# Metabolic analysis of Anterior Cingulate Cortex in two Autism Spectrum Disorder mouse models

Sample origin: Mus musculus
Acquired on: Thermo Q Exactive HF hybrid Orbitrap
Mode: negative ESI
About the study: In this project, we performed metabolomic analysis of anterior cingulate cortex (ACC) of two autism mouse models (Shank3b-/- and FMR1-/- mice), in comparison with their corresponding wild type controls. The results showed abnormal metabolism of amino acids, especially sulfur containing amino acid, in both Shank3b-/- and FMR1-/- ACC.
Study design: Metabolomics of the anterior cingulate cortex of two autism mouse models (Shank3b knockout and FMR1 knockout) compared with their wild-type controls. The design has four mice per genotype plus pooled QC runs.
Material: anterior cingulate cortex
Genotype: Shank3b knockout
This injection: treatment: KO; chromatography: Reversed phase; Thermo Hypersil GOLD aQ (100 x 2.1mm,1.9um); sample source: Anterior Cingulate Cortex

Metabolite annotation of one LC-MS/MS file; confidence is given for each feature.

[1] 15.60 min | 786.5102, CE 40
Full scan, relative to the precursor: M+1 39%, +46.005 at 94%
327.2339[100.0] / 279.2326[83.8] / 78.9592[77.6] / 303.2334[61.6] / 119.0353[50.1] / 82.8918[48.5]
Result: Likely formula C45H74NO8P ([M-H]-, ion C45H73NO8P-). Class: Glycerophospholipids.
Peak assignments: m/z 78.9592 O3P-; m/z 119.0353 C4H7O4-; m/z 303.2334 C20H31O2-; m/z 327.2339 C22H31O2-

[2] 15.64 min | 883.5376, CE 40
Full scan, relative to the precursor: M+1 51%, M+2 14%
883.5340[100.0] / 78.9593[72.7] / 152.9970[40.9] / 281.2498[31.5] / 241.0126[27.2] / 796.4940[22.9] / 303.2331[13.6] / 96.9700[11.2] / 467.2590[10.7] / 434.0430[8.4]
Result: Lipid: PI 18:1_20:4 (C47H81O13P, [M-H]-).
Peak assignments: m/z 78.9593 O3P-; m/z 96.9700 H2O4P-; m/z 152.9970 C3H6O5P-; m/z 241.0126 C6H10O8P-; m/z 281.2498 C18H33O2-; m/z 303.2331 C20H31O2-; m/z 467.2590 C25H40O6P-; m/z 796.4940 C43H73O11P-•; m/z 883.5340 precursor

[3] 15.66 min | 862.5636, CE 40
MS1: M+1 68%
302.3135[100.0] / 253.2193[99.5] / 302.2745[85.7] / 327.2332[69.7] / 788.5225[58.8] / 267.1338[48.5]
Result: [M+CH3COO]- of PC 16:1_22:6, C46H78NO8P (rule-based lipid annotation).
Peak assignments: m/z 327.2332 C22H31O2-

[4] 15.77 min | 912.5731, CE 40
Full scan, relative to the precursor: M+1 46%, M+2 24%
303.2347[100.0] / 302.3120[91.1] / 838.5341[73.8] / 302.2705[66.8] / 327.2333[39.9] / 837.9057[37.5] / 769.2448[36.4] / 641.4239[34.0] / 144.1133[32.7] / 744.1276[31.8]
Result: Unknown.

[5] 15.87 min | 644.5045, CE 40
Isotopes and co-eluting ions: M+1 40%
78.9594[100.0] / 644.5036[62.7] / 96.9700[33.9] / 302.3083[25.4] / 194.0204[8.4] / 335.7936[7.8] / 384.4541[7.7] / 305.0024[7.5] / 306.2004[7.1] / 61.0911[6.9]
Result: Composition C36H71NO6P-; not identified further. Class: Sphingolipids.
Peak assignments: m/z 78.9594 O3P-; m/z 96.9700 H2O4P-; m/z 302.3083 C18H40NO2-; m/z 644.5036 precursor

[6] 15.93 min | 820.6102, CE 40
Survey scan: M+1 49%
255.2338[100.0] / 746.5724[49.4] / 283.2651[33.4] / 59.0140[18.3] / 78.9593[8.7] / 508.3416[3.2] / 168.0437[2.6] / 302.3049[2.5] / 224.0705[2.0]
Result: Head-group and chain ions give phosphatidylcholine: PC 16:0_18:0, C42H84NO8P, [M+CH3COO]-. Branching and the place of the chain on the backbone are not determined.
Peak assignments: m/z 59.0140 C2H3O2-; m/z 78.9593 O3P-; m/z 255.2338 C16H31O2-; m/z 283.2651 C18H35O2-; m/z 746.5724 C41H81NO8P- loss of C3H6O2

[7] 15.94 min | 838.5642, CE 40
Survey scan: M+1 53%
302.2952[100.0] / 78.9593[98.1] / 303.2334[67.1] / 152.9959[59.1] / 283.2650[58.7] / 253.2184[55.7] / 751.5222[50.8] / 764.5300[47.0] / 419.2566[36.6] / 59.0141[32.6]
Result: Lipid: PC 16:1_20:4 (C44H78NO8P, [M+CH3COO]-).
Peak assignments: m/z 59.0141 C2H3O2-; m/z 78.9593 O3P-; m/z 152.9959 C3H6O5P-; m/z 253.2184 C16H29O2-; m/z 283.2650 C18H35O2-; m/z 303.2334 C20H31O2-

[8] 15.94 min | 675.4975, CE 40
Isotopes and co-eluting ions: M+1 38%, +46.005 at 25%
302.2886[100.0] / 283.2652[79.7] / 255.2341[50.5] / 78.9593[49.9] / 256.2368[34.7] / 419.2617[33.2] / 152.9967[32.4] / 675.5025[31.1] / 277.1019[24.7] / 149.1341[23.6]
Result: [M-H]- of PA 16:0_18:0, C37H73O8P (rule-based lipid annotation).
Peak assignments: m/z 78.9593 O3P-; m/z 149.1341 C11H17-; m/z 152.9967 C3H6O5P-; m/z 255.2341 C16H31O2-; m/z 283.2652 C18H35O2-; m/z 675.5025 precursor
